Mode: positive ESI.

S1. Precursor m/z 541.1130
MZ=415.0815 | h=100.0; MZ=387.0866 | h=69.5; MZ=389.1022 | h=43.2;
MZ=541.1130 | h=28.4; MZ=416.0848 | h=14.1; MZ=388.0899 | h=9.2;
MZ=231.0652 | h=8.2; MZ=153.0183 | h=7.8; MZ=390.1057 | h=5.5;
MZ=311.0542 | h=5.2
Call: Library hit: Volkensiflavone; C30H20O10; [M+H]+; O=C1c2c(O)cc(O)cc2OC(c2ccc(O)cc2)C1c1c(O)cc(O)c2c(=O)cc(-c3ccc(O)cc3)oc12. tR 6.8 min.
Peak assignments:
  153.0183 C7H5O4+
  231.0652 C13H11O4+
  311.0542 C17H11O6+
  387.0866 C23H15O6+ (loss of C7H6O4)
  389.1022 C23H17O6+ (loss of C7H4O4)
  415.0815 C24H15O7+ (loss of C6H6O3)
  541.1130 precursor

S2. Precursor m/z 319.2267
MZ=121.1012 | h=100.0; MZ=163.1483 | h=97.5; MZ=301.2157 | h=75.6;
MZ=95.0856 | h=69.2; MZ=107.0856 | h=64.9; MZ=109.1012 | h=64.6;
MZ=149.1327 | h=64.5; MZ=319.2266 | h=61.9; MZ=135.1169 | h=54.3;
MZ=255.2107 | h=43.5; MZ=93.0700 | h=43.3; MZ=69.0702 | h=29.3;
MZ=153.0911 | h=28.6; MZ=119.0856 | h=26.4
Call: Composition C20H31O3+; not identified further. tR 6.9 min.
Peak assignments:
  69.0702 C5H9+
  93.0700 C7H9+
  95.0856 C7H11+
  107.0856 C8H11+
  109.1012 C8H13+
  119.0856 C9H11+
  121.1012 C9H13+ (loss of C11H18O3)
  135.1169 C10H15+ (loss of C10H16O3)
  149.1327 C11H17+ (loss of C9H14O3)
  153.0911 C9H13O2+ (loss of C11H18O)
  163.1483 C12H19+ (loss of C8H12O3)
  255.2107 C19H27+ (loss of CH2O2 + H2O)
  301.2157 C20H29O2+ (loss of H2O)
  319.2266 precursor

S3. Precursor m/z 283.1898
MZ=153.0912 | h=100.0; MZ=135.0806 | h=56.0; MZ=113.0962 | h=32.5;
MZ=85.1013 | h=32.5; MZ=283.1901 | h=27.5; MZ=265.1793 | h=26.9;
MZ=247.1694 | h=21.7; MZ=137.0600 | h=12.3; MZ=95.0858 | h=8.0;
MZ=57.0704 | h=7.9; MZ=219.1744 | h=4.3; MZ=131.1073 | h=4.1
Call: C16H26O4, seen as [M+H]+. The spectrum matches 8-hydroxy-2-[(1S)-1-hydroxyheptyl]-2,3,4,6,7,8-hexahydrochromen-5-one, CCCCCCC(O)C1CCC2=C(O1)C(O)CCC2=O (MSI level 2). Class: Organoheterocyclic compounds / Benzopyrans. tR 6.9 min.
Peak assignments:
  57.0704 C4H9+ (*CCCC)
  85.1013 C6H13+ (*CCCCCC)
  95.0858 C7H11+ (loss of C9H16O4)
  113.0962 C7H13O+ (loss of C9H14O3)
  131.1073 C7H15O2+ (loss of C9H12O2)
  135.0806 C9H11O+ (loss of C7H16O3)
  137.0600 C8H9O2+ (loss of C8H18O2)
  153.0912 C9H13O2+ (loss of C7H14O2)
  219.1744 C15H23O+ (loss of CH2O2 + H2O)
  247.1694 C16H23O2+ (loss of 2 H2O)
  265.1793 C16H25O3+ (loss of H2O)
  283.1901 precursor

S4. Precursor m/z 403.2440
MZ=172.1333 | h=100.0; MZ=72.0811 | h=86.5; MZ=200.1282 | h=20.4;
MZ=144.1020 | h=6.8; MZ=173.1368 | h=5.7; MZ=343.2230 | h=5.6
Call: C19H35N2O7+; most likely C19H34N2O7 as [M+H]+. No structure assigned. Class: Peptidomimetics. tR 7.1 min.
Peak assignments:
  72.0811 C4H10N+
  144.1020 C7H14NO2+
  172.1333 C9H18NO2+
  200.1282 C10H18NO3+
  343.2230 C17H31N2O5+ (loss of C2H4O2)

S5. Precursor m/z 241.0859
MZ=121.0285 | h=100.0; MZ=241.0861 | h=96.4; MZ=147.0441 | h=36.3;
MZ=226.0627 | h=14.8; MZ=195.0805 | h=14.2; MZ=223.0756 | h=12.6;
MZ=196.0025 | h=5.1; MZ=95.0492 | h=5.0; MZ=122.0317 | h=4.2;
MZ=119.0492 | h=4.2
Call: C15H12O3, seen as [M+H]+. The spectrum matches 4'-Hydroxyflavanone, O=C1CC(c2ccc(O)cc2)Oc2ccccc21 (MSI level 2). Could also be 2',4-Dihydroxychalcone (O=C(C=Cc1ccc(O)cc1)c1ccccc1O). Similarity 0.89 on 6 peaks. tR 6.6 min.
Peak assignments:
  121.0285 C7H5O2+ (loss of C8H8O)
  147.0441 C9H7O2+ (loss of C6H6O)
  195.0805 C14H11O+ (loss of CH2O2)
  223.0756 C15H11O2+ (loss of H2O)
  226.0627 C14H10O3+•
  241.0861 precursor

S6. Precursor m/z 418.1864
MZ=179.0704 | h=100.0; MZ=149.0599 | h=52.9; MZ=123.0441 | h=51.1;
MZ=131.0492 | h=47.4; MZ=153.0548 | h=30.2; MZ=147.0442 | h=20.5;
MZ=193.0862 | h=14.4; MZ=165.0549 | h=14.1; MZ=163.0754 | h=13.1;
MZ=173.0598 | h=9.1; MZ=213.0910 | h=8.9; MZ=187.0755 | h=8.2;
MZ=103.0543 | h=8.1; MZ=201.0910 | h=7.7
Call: C22H28NO7+; most likely C22H24O7 as [M+NH4]+. No structure assigned. tR 7.1 min.
Peak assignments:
  103.0543 C8H7+
  123.0441 C7H7O2+
  131.0492 C9H7O+
  147.0442 C9H7O2+
  149.0599 C9H9O2+
  153.0548 C8H9O3+
  163.0754 C10H11O2+
  165.0549 C9H9O3+
  173.0598 C11H9O2+
  179.0704 C10H11O3+
  187.0755 C12H11O2+
  193.0862 C11H13O3+
  201.0910 C13H13O2+
  213.0910 C14H13O2+

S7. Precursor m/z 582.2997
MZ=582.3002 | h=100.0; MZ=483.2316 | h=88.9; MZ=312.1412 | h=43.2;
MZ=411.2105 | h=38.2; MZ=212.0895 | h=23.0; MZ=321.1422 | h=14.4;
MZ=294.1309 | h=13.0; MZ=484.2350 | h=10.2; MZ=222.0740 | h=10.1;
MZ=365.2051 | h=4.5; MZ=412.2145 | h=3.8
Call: C26H45N3O10, [M+Na]+, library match (level 2). SMILES CC(O)C(=O)NC(C(=O)OC(C(=O)NC(C(=O)OC(C)C(=O)NC(C(=O)O)C(C)C)C(C)C)C(C)C)C(C)C. tR 7.1 min.
Peak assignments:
  212.0895 C8H15NNaO4+
  222.0740 C9H13NNaO4+
  321.1422 C14H22N2NaO5+
  365.2051 C17H30N2NaO5+
  411.2105 C18H32N2NaO7+ (loss of C8H13NO3)
  483.2316 C21H36N2NaO9+ (loss of C5H9NO)
  582.3002 precursor

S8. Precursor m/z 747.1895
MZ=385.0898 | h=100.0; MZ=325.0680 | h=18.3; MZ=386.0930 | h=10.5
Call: Composition C36H36NaO16+; not identified further. tR 7.1 min.
Peak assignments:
  325.0680 C16H14NaO6+
  385.0898 C18H18NaO8+

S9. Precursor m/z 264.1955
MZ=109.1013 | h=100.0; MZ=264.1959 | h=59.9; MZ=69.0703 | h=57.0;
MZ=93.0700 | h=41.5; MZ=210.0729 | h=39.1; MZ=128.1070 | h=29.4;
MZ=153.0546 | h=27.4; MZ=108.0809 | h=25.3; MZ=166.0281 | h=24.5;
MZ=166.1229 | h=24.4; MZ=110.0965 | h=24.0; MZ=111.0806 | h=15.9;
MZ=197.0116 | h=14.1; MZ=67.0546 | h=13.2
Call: Composition C16H26NO2+; not identified further. tR 7.1 min.
Peak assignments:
  67.0546 C5H7+ (loss of C11H19NO2)
  69.0703 C5H9+ (loss of C11H17NO2)
  93.0700 C7H9+ (loss of C9H17NO2)
  108.0809 C7H10N+ (loss of C9H16O2)
  109.1013 C8H13+ (loss of C8H13NO2)
  110.0965 C7H12N+ (loss of C9H14O2)
  111.0806 C7H11O+ (loss of C9H15NO)
  128.1070 C7H14NO+ (loss of C9H12O)
  166.1229 C10H16NO+ (loss of C6H10O)
  264.1959 precursor

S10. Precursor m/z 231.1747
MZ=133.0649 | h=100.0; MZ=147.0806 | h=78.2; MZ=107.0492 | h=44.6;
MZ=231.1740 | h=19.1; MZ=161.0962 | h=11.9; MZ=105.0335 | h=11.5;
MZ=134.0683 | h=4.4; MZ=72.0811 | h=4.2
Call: Composition C16H23O+; not identified further. tR 6.7 min.
Peak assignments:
  105.0335 C7H5O+ (loss of C9H18)
  107.0492 C7H7O+ (loss of C9H16)
  133.0649 C9H9O+ (loss of C7H14)
  147.0806 C10H11O+ (loss of C6H12)
  161.0962 C11H13O+ (loss of C5H10)
  231.1740 precursor

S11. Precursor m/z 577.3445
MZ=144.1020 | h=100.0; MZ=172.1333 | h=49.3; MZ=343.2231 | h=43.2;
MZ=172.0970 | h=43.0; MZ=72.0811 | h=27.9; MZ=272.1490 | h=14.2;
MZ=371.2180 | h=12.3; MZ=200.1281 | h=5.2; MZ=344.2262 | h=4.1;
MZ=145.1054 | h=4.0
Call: [M+NH4]+ of C26H45N3O10; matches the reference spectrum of CC(O)C(=O)NC(C(=O)OC(C(=O)NC(C(=O)OC(C)C(=O)NC(C(=O)O)C(C)C)C(C)C)C(C)C)C(C)C. tR 7.1 min.
Peak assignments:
  72.0811 C4H10N+ valine immonium
  144.1020 C7H14NO2+ (*C(NC(=O)C(C)O)C(C)C)
  172.0970 C8H14NO3+
  172.1333 C9H18NO2+
  200.1281 C10H18NO3+
  272.1490 C13H22NO5+
  343.2231 C17H31N2O5+ (*C(NC(=O)C(OC(=O)C(NC(=O)C(C)O)C(C)C)C(C)C)C(C)C)
  371.2180 C18H31N2O6+

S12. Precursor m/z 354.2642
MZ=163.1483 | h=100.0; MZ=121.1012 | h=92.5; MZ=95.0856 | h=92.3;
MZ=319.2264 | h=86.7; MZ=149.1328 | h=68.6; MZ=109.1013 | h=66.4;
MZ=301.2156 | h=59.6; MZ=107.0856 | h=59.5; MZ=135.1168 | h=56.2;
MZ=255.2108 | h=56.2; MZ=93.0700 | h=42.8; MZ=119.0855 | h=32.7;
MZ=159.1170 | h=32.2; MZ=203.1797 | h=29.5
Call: C20H36NO4+; most likely C20H32O4 as [M+NH4]+. No structure assigned. tR 7.0 min.
Peak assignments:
  93.0700 C7H9+
  95.0856 C7H11+
  107.0856 C8H11+
  109.1013 C8H13+
  119.0855 C9H11+
  121.1012 C9H13+
  135.1168 C10H15+
  149.1328 C11H17+
  159.1170 C12H15+ (loss of C8H21NO4)
  163.1483 C12H19+ (loss of C8H17NO4)
  203.1797 C15H23+ (loss of C5H13NO4)
  255.2108 C19H27+ (loss of CH9NO4)
  301.2156 C20H29O2+ (loss of 2 H2O + NH3)
  319.2264 C20H31O3+ (loss of H2O + NH3)

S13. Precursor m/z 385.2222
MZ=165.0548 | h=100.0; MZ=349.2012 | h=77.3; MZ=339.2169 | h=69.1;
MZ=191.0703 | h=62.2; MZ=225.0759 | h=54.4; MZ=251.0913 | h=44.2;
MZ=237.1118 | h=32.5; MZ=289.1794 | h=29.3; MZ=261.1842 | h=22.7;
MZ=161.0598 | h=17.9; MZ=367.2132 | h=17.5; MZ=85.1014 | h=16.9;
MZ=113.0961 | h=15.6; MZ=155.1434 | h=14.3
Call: Composition C20H33O7+; not identified further. tR 6.8 min.
Peak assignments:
  85.1014 C6H13+
  113.0961 C7H13O+
  155.1434 C10H19O+
  161.0598 C10H9O2+
  165.0548 C9H9O3+
  191.0703 C11H11O3+ (loss of C9H22O4)
  225.0759 C11H13O5+ (loss of C9H20O2)
  237.1118 C13H17O4+ (loss of C7H16O3)
  261.1842 C17H25O2+ (loss of C3H8O5)
  289.1794 C18H25O3+ (loss of C2H8O4)
  339.2169 C19H31O5+ (loss of CH2O2)
  349.2012 C20H29O5+ (loss of 2 H2O)
  367.2132 C20H31O6+ (loss of H2O)

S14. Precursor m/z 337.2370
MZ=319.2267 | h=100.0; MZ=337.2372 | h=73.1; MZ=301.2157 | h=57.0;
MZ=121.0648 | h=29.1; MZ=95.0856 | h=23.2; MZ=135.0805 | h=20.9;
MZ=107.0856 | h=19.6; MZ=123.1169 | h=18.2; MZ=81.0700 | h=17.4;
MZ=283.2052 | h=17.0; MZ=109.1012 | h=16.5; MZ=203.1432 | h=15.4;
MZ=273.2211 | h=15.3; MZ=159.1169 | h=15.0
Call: Composition C20H33O4+; not identified further. tR 6.7 min.
Peak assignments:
  81.0700 C6H9+
  95.0856 C7H11+
  107.0856 C8H11+
  109.1012 C8H13+
  121.0648 C8H9O+
  123.1169 C9H15+
  135.0805 C9H11O+
  159.1169 C12H15+ (loss of C8H18O4)
  203.1432 C14H19O+ (loss of C6H14O3)
  273.2211 C19H29O+ (loss of CH2O2 + H2O)
  283.2052 C20H27O+ (loss of 3 H2O)
  301.2157 C20H29O2+ (loss of 2 H2O)
  319.2267 C20H31O3+ (loss of H2O)
  337.2372 precursor

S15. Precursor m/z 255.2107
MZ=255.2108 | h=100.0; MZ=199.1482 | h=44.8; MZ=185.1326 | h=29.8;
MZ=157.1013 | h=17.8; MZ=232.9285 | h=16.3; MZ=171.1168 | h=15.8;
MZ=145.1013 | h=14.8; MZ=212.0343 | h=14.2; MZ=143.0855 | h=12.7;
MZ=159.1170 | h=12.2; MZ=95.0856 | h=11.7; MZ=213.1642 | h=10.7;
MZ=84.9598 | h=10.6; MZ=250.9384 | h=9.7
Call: Composition C19H27+; not identified further. tR 7.0 min.
Peak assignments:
  95.0856 C7H11+ (loss of C12H16)
  143.0855 C11H11+ (loss of C8H16)
  145.1013 C11H13+ (loss of C8H14)
  157.1013 C12H13+ (loss of C7H14)
  159.1170 C12H15+ (loss of C7H12)
  171.1168 C13H15+ (loss of C6H12)
  185.1326 C14H17+ (loss of C5H10)
  199.1482 C15H19+ (loss of C4H8)
  213.1642 C16H21+ (loss of C3H6)
  255.2108 precursor

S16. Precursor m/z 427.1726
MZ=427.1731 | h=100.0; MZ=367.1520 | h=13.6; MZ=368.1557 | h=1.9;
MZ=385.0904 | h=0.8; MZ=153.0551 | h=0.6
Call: C22H28NaO7+; most likely C22H28O7 as [M+Na]+. No structure assigned. tR 7.1 min.
Peak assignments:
  153.0551 C8H9O3+
  367.1520 C20H24NaO5+ (loss of C2H4O2)
  427.1731 precursor

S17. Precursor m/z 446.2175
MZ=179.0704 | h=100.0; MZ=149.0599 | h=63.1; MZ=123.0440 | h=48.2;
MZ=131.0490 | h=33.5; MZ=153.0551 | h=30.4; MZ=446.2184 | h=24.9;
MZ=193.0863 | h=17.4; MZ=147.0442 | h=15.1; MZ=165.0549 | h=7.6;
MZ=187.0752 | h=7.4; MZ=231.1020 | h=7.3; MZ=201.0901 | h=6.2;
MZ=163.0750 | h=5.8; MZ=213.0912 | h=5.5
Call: Composition C24H32NO7+; not identified further. This ion alone may not settle the call. tR 7.1 min.
Peak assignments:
  123.0440 C7H7O2+
  131.0490 C9H7O+
  147.0442 C9H7O2+
  149.0599 C9H9O2+
  153.0551 C8H9O3+
  163.0750 C10H11O2+
  165.0549 C9H9O3+
  179.0704 C10H11O3+
  187.0752 C12H11O2+
  193.0863 C11H13O3+
  213.0912 C14H13O2+
  231.1020 C14H15O3+
  446.2184 precursor

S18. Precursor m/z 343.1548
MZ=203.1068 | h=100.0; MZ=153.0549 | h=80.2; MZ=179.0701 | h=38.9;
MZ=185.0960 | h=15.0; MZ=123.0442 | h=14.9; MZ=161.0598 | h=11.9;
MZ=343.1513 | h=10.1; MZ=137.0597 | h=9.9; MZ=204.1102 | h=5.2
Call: Composition C20H23O5+; not identified further. tR 6.9 min.
Peak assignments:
  123.0442 C7H7O2+
  137.0597 C8H9O2+
  153.0549 C8H9O3+ (loss of C12H14O2)
  161.0598 C10H9O2+ (loss of C10H14O3)
  179.0701 C10H11O3+ (loss of C10H12O2)
  185.0960 C13H13O+ (loss of C7H10O4)
  203.1068 C13H15O2+ (loss of C7H8O3)
  343.1513 precursor

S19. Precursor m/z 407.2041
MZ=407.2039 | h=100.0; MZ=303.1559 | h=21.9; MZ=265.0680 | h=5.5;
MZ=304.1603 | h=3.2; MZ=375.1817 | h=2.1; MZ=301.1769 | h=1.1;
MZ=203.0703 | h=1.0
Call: C20H32NaO7+; most likely C20H32O7 as [M+Na]+. No structure assigned. tR 6.8 min.
Peak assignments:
  203.0703 C12H11O3+
  265.0680 C11H14NaO6+ (loss of C9H18O)
  301.1769 C17H26NaO3+ (loss of C3H6O4)
  303.1559 C16H24NaO4+ (loss of C4H8O3)
  407.2039 precursor

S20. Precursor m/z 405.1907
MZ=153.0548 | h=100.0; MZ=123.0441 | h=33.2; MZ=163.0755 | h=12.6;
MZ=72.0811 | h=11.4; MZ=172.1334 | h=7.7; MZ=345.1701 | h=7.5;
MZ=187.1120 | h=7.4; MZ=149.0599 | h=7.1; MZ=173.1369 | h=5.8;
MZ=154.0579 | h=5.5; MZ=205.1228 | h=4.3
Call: [M+H]+, C22H28O7, COc1cc(CCC(CCCCc2ccc(O)c(O)c2)OC(C)=O)cc(O)c1O, [1-(3,4-dihydroxy-5-methoxyphenyl)-7-(3,4-dihydroxyphenyl)heptan-3-yl] acetate [level 2]. tR 7.1 min.
Peak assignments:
  123.0441 C7H7O2+ (*Cc1ccc(O)c(O)c1)
  149.0599 C9H9O2+
  153.0548 C8H9O3+ (*Cc1cc(O)c(O)c(OC)c1)
  163.0755 C10H11O2+
  187.1120 C13H15O+
  205.1228 C13H17O2+
  345.1701 C20H25O5+ (*C(CCCCc1ccc(O)c(O)c1)CCc1cc(O)c(O)c(OC)c1)

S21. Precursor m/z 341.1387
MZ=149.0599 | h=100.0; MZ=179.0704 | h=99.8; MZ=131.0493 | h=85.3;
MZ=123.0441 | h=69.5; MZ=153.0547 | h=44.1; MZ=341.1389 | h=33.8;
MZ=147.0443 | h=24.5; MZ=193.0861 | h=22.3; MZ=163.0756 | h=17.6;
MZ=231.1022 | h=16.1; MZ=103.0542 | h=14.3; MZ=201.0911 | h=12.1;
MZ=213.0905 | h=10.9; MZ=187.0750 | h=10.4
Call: Composition C20H21O5+; not identified further. tR 7.1 min.
Peak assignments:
  103.0542 C8H7+
  123.0441 C7H7O2+
  131.0493 C9H7O+
  147.0443 C9H7O2+ (loss of C11H14O3)
  149.0599 C9H9O2+ (loss of C11H12O3)
  153.0547 C8H9O3+ (loss of C12H12O2)
  163.0756 C10H11O2+ (loss of C10H10O3)
  179.0704 C10H11O3+ (loss of C10H10O2)
  187.0750 C12H11O2+ (loss of C8H10O3)
  193.0861 C11H13O3+ (loss of C9H8O2)
  201.0911 C13H13O2+ (loss of C7H8O3)
  213.0905 C14H13O2+ (loss of C6H8O3)
  231.1022 C14H15O3+ (loss of C6H6O2)
  341.1389 precursor

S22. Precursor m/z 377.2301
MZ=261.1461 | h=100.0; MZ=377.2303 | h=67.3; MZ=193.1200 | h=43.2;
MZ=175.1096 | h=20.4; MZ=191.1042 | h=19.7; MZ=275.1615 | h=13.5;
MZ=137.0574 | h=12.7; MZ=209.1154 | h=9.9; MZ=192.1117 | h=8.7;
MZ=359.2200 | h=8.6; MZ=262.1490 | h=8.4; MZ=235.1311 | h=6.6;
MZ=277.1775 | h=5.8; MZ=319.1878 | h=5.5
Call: C20H34NaO5+; most likely C20H34O5 as [M+Na]+. No structure assigned. tR 6.6 min.
Peak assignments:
  137.0574 C6H10NaO2+
  175.1096 C10H16NaO+
  191.1042 C10H16NaO2+ (loss of C10H18O3)
  193.1200 C10H18NaO2+ (loss of C10H16O3)
  209.1154 C10H18NaO3+ (loss of C10H16O2)
  235.1311 C12H20NaO3+ (loss of C8H14O2)
  261.1461 C14H22NaO3+ (loss of C6H12O2)
  275.1615 C15H24NaO3+ (loss of C5H10O2)
  277.1775 C15H26NaO3+ (loss of C5H8O2)
  319.1878 C17H28NaO4+ (loss of C3H6O)
  359.2200 C20H32NaO4+ (loss of H2O)
  377.2303 precursor

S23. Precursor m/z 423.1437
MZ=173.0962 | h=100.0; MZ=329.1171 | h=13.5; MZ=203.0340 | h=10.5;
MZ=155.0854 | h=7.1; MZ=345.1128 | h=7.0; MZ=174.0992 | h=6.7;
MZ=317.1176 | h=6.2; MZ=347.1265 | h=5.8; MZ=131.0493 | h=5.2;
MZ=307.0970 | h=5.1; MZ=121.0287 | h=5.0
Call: Composition C24H23O7+; not identified further. tR 6.7 min.
Peak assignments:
  121.0287 C7H5O2+
  131.0493 C9H7O+
  155.0854 C12H11+
  173.0962 C12H13O+
  203.0340 C11H7O4+
  307.0970 C19H15O4+ (loss of C5H8O3)
  317.1176 C21H17O3+ (loss of C3H6O4)
  329.1171 C22H17O3+ (loss of C2H6O4)
  345.1128 C22H17O4+ (loss of C2H6O3)
  347.1265 C22H19O4+ (loss of C2H4O3)

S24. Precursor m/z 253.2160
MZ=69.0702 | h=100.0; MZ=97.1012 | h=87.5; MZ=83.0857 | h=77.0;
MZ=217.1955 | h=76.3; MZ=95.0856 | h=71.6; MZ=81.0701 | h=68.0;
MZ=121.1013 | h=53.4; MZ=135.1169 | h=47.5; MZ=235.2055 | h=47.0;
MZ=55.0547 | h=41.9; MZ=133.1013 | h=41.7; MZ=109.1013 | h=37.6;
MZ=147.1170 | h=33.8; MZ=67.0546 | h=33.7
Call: Composition C16H29O2+; not identified further. Class: Fatty Acyls. tR 6.6 min.
Peak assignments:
  55.0547 C4H7+ (loss of C12H22O2)
  67.0546 C5H7+ (loss of C11H22O2)
  69.0702 C5H9+ (loss of C11H20O2)
  81.0701 C6H9+ (loss of C10H20O2)
  83.0857 C6H11+ (loss of C10H18O2)
  95.0856 C7H11+ (loss of C9H18O2)
  97.1012 C7H13+ (loss of C9H16O2)
  109.1013 C8H13+ (loss of C8H16O2)
  121.1013 C9H13+ (loss of C7H16O2)
  133.1013 C10H13+ (loss of C6H16O2)
  135.1169 C10H15+ (loss of C6H14O2)
  217.1955 C16H25+ (loss of 2 H2O)
  235.2055 C16H27O+ (loss of H2O)

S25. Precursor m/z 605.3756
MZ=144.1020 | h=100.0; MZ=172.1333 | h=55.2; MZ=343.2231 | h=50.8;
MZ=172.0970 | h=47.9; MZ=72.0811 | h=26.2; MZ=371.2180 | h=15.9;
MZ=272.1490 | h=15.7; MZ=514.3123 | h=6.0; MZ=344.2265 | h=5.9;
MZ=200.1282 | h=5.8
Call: C28H53N4O10+; most likely C28H49N3O10 as [M+NH4]+. No structure assigned. tR 7.1 min.
Possible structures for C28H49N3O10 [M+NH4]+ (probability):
  0.18 CCOC(=O)C(NC(=O)C(C)OC(=O)C(NC(=O)C(OC(=O)C(NC(=O)C(C)O)C(C)C)C(C)C)C(C)C)C(C)C (in silico)
  0.03 CC(O)C(=O)NC(C(=O)OC(C(=O)NC(C(=O)OC(C(=O)NC(C(=O)O)C(C)C)C(C)C)C(C)C)C(C)C)C(C)C (in silico)
  0.79 none of these
Peak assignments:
  72.0811 C4H10N+
  144.1020 C7H14NO2+
  172.0970 C8H14NO3+
  172.1333 C9H18NO2+
  200.1282 C10H18NO3+
  272.1490 C13H22NO5+
  343.2231 C17H31N2O5+
  371.2180 C18H31N2O6+
  514.3123 C25H44N3O8+ (loss of C3H9NO2)

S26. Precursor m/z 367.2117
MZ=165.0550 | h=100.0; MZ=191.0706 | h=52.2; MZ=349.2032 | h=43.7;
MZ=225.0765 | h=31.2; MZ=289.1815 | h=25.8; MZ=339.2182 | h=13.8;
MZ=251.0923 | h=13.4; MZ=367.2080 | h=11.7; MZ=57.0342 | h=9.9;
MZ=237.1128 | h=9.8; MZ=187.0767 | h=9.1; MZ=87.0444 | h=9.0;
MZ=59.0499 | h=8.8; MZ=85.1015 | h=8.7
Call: Composition C20H31O6+; not identified further. tR 6.8 min.
Peak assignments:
  57.0342 C3H5O+
  59.0499 C3H7O+
  85.1015 C6H13+
  87.0444 C4H7O2+
  165.0550 C9H9O3+
  191.0706 C11H11O3+ (loss of C9H20O3)
  225.0765 C11H13O5+ (loss of C9H18O)
  237.1128 C13H17O4+ (loss of C7H14O2)
  251.0923 C13H15O5+ (loss of C7H16O)
  339.2182 C19H31O5+ (loss of CO)
  367.2080 precursor

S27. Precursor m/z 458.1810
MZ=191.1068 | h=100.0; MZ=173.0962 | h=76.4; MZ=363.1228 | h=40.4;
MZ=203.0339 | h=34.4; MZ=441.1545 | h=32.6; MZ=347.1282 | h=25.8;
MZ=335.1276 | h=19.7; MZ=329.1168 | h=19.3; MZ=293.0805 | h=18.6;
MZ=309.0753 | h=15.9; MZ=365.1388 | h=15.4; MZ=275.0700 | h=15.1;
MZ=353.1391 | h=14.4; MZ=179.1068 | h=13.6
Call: Butyrolactone III, C24H24O8, [M+NH4]+, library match (level 2). SMILES COC(=O)C1(Cc2ccc(O)c(CC3OC3(C)C)c2)OC(=O)C(O)=C1c1ccc(O)cc1 No standard was run, so an isomer is possible. tR 6.8 min.
Peak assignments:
  173.0962 C12H13O+
  179.1068 C11H15O2+ (*c1ccc(O)c(CC2OC2(C)C)c1)
  191.1068 C12H15O2+ (*Cc1ccc(O)c(CC2OC2(C)C)c1)
  203.0339 C11H7O4+
  293.0805 C18H13O4+ (loss of C6H15NO4)
  309.0753 C18H13O5+ (loss of C6H15NO3)
  329.1168 C22H17O3+ (loss of C2H11NO5)
  335.1276 C21H19O4+ (loss of C3H9NO4)
  347.1282 C22H19O4+ (loss of C2H9NO4)
  353.1391 C21H21O5+ (loss of C3H7NO3)
  363.1228 C22H19O5+ (loss of C2H9NO3)
  365.1388 C22H21O5+ (loss of C2H7NO3)
  441.1545 C24H25O8+ (loss of NH3)

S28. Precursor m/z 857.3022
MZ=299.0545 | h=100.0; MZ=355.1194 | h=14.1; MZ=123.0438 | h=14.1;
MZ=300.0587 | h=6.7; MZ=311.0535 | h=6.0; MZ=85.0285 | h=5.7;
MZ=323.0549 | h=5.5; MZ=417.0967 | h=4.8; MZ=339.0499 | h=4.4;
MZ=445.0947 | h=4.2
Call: C46H49O16+; most likely C46H48O16 as [M+H]+. No structure assigned. tR 6.8 min.
Peak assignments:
  85.0285 C4H5O2+
  123.0438 C7H7O2+
  299.0545 C16H11O6+
  323.0549 C18H11O6+
  339.0499 C18H11O7+
  355.1194 C20H19O6+
  417.0967 C24H17O7+

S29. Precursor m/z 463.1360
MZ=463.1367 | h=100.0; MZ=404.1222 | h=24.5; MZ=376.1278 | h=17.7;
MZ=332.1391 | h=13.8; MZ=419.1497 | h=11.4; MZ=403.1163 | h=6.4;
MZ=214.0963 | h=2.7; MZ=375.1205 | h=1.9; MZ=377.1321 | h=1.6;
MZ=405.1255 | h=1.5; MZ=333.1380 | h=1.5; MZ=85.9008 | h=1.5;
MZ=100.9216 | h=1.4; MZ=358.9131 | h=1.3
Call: C24H24NaO8+; most likely C24H24O8 as [M+Na]+. No structure assigned. tR 6.7 min.
Possible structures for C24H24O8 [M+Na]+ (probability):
  0.07 Butyrolactone III, COC(=O)C1(Cc2ccc(O)c(CC3OC3(C)C)c2)OC(=O)C(O)=C1c1ccc(O)cc1
  0.06 Butyrolactone V, COC(=O)C1(Cc2ccc3c(c2)CC(O)C(C)(C)O3)OC(=O)C(O)=C1c1ccc(O)cc1
  0.04 COC(=O)C1(Cc2ccc3c(c2)OC(C(C)(C)O)C3)OC(=O)C(O)=C1c1ccc(O)cc1
  0.83 none of these
Peak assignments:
  214.0963 C12H15NaO2+•
  332.1391 C20H21NaO3+•
  375.1205 C21H20NaO5+ (loss of C3H4O3)
  376.1278 C21H21NaO5+•
  403.1163 C22H20NaO6+ (loss of C2H4O2)
  404.1222 C22H21NaO6+•
  463.1367 precursor

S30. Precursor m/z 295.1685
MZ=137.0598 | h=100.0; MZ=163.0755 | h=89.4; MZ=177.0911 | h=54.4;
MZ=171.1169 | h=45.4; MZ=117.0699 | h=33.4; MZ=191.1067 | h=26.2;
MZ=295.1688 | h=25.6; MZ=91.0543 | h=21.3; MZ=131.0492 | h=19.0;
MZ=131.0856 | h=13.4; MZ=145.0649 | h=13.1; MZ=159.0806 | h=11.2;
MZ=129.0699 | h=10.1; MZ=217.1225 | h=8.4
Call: Composition C20H23O2+; not identified further. Class: Diarylheptanoids. Possibly formed in the source. tR 6.7 min.
Peak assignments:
  91.0543 C7H7+
  117.0699 C9H9+ (loss of C11H14O2)
  129.0699 C10H9+ (loss of C10H14O2)
  131.0492 C9H7O+ (loss of C11H16O)
  131.0856 C10H11+ (loss of C10H12O2)
  137.0598 C8H9O2+ (loss of C12H14)
  145.0649 C10H9O+ (loss of C10H14O)
  159.0806 C11H11O+ (loss of C9H12O)
  163.0755 C10H11O2+ (loss of C10H12)
  171.1169 C13H15+ (loss of C7H8O2)
  177.0911 C11H13O2+ (loss of C9H10)
  191.1067 C12H15O2+ (loss of C8H8)
  217.1225 C14H17O2+ (loss of C6H6)
  295.1688 precursor

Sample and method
Acquired on: Q-Exactive plus
Study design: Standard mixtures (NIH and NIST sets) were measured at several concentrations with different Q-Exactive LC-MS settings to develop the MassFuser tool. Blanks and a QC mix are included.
Run type: standard
Material: NIH standard mixture
Method: MS1 resolution 35K, TOP4
Dose: concentration level 1
Dataset: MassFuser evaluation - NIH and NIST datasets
